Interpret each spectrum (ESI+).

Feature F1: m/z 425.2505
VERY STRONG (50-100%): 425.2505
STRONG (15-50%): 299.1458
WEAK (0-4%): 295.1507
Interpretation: Ion formula C21H38NaO7+; adduct and structure open. Observed at 4.5 min.
Fragment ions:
- 425.2505 C21H38NaO7+ (precursor)
- 299.1458 C13H24NaO6+
- 295.1507 C14H24NaO5+

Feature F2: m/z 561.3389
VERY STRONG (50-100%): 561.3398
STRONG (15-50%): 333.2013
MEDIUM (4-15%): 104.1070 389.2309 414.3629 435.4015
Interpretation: No confident match or formula. Observed at 7.0 min.

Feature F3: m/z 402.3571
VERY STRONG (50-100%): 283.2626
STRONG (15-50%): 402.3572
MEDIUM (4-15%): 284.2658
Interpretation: Ion formula C23H48NO4+; adduct and structure open. Observed at 6.7 min.
Fragment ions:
- 402.3572 C23H48NO4+ (precursor)
- 283.2626 C18H35O2+

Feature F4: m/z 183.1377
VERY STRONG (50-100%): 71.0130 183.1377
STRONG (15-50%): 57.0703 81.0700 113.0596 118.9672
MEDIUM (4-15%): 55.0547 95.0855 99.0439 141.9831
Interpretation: Likely formula C11H18O2 ([M+H]+, ion C11H19O2+). Observed at 7.9 min.
Candidates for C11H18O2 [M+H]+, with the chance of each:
- undec-1-ene-1,3-dione, CCCCCCCCC(=O)C=C=O, p=0.07
- 2-hexyl-2,3-dihydropyran-4-one, CCCCCCC1CC(=O)C=CO1, p=0.06
- 4-hexyl-3-hydroxycyclopent-2-en-1-one, CCCCCCC1CC(=O)C=C1O, p=0.04
- other, p=0.83
Fragment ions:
- 183.1377 C11H19O2+ (precursor)
- 113.0596 C6H9O2+
- 99.0439 C5H7O2+
- 95.0855 C7H11+
- 81.0700 C6H9+
- 71.0130 C3H3O2+
- 57.0703 C4H9+
- 55.0547 C4H7+

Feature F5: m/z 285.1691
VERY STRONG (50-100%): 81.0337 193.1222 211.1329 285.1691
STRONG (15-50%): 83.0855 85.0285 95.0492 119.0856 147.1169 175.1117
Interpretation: Ion formula C15H25O5+; adduct and structure open. Likely class: Fatty Acyls. Observed at 4.4 min.
Fragment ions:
- 285.1691 C15H25O5+ (precursor)
- 211.1329 C12H19O3+
- 193.1222 C12H17O2+
- 175.1117 C12H15O+
- 147.1169 C11H15+
- 119.0856 C9H11+
- 95.0492 C6H7O+
- 85.0285 C4H5O2+
- 83.0855 C6H11+
- 81.0337 C5H5O+

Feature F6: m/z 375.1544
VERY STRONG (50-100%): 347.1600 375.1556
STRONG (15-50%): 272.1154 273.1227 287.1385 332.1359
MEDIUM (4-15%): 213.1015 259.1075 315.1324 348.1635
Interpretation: Likely formula C19H22N2O6 ([M+H]+, ion C19H23N2O6+). Observed at 4.6 min.
Candidates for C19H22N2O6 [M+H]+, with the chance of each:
- Cc1c(C=O)[nH]c(Cc2[nH]c(C=O)c(C)c2CCC(=O)O)c1CCC(=O)O, p=0.27
- COC(=O)CCc1c(C=O)[nH]c(C=C2NC(=O)C(CCC(=O)O)=C2C)c1C (in silico), p=0.04
- COC(=O)CCc1c(C=C2NC(=O)C(C)=C2CCC(=O)O)[nH]c(C=O)c1C (in silico), p=0.03
- other, p=0.66
Fragment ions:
- 375.1556 C19H23N2O6+ (precursor)
- 347.1600 C18H23N2O5+
- 332.1359 C17H20N2O5+•
- 287.1385 C16H19N2O3+
- 273.1227 C15H17N2O3+
- 272.1154 C15H16N2O3+•
- 259.1075 C14H15N2O3+
- 213.1015 C13H13N2O+

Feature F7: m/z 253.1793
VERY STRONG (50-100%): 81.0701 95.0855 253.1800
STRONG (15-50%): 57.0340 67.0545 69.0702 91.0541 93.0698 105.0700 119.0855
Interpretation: Ion formula C15H25O3+; adduct and structure open. Observed at 5.2 min.
Fragment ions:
- 253.1800 C15H25O3+ (precursor)
- 119.0855 C9H11+
- 105.0700 C8H9+
- 95.0855 C7H11+
- 93.0698 C7H9+
- 91.0541 C7H7+
- 81.0701 C6H9+
- 69.0702 C5H9+
- 67.0545 C5H7+
- 57.0340 C3H5O+

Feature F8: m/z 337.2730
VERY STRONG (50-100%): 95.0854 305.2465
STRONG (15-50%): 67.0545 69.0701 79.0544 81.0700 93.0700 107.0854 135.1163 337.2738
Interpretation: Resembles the [M+H-H2O]+ spectrum of FA 18:1;O methyl ester (m/z 295.2632); the precursor differs by +C2H2O. That gives C21H37O3+. The scaffold is a hypothesis. Observed at 7.2 min.
Fragment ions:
- 337.2738 C21H37O3+ (precursor)
- 305.2465 C20H33O2+
- 135.1163 C10H15+
- 107.0854 C8H11+
- 95.0854 C7H11+
- 93.0700 C7H9+
- 81.0700 C6H9+
- 79.0544 C6H7+
- 69.0701 C5H9+
- 67.0545 C5H7+

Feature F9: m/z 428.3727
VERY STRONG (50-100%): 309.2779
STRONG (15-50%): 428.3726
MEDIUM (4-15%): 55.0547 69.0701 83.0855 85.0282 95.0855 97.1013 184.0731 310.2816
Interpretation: Ion formula C25H50NO4+; adduct and structure open. Observed at 6.9 min.
Fragment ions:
- 428.3726 C25H50NO4+ (precursor)
- 309.2779 C20H37O2+
- 97.1013 C7H13+
- 95.0855 C7H11+
- 85.0282 C4H5O2+
- 83.0855 C6H11+
- 69.0701 C5H9+
- 55.0547 C4H7+

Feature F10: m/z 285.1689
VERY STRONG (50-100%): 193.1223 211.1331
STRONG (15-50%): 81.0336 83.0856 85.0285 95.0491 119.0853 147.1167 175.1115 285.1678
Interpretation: Ion formula C15H25O5+; adduct and structure open. Observed at 5.5 min.
Fragment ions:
- 285.1678 C15H25O5+ (precursor)
- 211.1331 C12H19O3+
- 193.1223 C12H17O2+
- 175.1115 C12H15O+
- 147.1167 C11H15+
- 119.0853 C9H11+
- 95.0491 C6H7O+
- 85.0285 C4H5O2+
- 83.0856 C6H11+
- 81.0336 C5H5O+

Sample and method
Species: Mus musculus
MS platform: Q Exactive
Preparation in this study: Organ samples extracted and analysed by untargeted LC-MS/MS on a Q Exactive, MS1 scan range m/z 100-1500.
Sex: female
Material: heart
Project: ABX 3D Mouse Plates 22-28
Tags: 3DMouse
